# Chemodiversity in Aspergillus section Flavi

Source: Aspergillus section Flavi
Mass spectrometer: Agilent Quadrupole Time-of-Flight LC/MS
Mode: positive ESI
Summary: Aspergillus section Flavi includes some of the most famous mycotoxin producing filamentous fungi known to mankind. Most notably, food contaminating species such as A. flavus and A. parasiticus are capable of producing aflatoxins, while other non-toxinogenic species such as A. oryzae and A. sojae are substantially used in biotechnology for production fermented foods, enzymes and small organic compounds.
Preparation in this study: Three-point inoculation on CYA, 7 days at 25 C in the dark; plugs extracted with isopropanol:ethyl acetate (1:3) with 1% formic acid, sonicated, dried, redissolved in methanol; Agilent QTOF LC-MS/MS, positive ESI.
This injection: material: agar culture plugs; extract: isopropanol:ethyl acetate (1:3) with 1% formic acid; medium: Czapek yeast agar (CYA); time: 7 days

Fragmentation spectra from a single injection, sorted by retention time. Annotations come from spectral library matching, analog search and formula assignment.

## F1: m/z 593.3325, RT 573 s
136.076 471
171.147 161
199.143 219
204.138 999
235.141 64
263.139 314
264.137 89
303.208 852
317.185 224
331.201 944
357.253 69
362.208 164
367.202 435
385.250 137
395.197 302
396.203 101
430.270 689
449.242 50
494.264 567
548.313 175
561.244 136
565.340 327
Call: Ion C33H45N4O6+, likely [M+H]+ of C33H44N4O6; structure open. Confidence 0.98.

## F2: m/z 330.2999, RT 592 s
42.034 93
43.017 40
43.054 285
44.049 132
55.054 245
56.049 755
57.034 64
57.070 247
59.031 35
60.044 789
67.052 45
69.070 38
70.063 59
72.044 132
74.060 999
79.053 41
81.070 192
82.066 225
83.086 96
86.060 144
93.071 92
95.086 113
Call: Ion C19H40NO3+, likely [M+H]+ of C19H39NO3; structure open. Confidence 0.97.

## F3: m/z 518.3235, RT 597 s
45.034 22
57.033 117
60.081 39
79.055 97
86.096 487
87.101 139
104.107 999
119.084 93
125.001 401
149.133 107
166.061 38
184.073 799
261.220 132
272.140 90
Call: [M+H]+ of LPC 18:3, C26H48NO7P (rule-based lipid annotation). Double-bond position and branching are not determined.

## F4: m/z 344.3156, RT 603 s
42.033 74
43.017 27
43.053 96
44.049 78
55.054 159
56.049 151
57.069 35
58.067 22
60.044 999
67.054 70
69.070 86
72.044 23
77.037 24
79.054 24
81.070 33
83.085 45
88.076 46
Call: Fragment formulas: 60.044 C2H6NO+, 56.049 C3H6N+, 55.054 C4H7+, 43.053 C3H7+. Ion C20H42NO3+, likely [M+H]+ of C20H41NO3; structure open. Confidence 0.90.
Candidates for C20H41NO3 [M+H]+, with the chance of each: 0.18 4-(hydroxymethyl)-2-methyl-6-tetradecyl-1,3-oxazinan-5-ol, CCCCCCCCCCCCCCC1OC(C)NC(CO)C1O; 0.82 none of these

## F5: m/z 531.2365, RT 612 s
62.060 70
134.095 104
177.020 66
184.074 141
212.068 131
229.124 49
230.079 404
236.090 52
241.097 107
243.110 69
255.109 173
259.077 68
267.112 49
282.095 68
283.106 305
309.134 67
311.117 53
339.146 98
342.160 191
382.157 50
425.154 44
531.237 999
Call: Unassigned.

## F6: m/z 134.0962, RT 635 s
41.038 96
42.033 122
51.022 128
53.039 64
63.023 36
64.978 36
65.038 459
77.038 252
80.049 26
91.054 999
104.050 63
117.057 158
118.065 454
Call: Composition C9H12N+; not identified further. Confidence 1.00.

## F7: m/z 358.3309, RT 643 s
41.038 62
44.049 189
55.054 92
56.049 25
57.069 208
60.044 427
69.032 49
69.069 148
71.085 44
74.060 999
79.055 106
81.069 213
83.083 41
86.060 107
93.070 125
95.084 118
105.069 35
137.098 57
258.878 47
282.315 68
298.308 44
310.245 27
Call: Fragments: 81.069 C6H9+, 74.060 C3H8NO+, 60.044 C2H6NO+, 57.069 C4H9+. Ion C21H44NO3+, likely [M+H]+ of C21H43NO3; structure open. Confidence 0.91.

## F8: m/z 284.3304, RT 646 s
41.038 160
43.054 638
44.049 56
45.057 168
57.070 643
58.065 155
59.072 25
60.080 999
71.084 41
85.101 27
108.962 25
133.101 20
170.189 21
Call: Diagnostic: 60.080 protonated trimethylamine. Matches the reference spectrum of cetrimonium. Formula C19H42N, ion [M]+, structure CCCCCCCCCCCCCCCC[N+](C)(C)C. Chain isomers are possible. Belongs to Organonitrogen compounds.
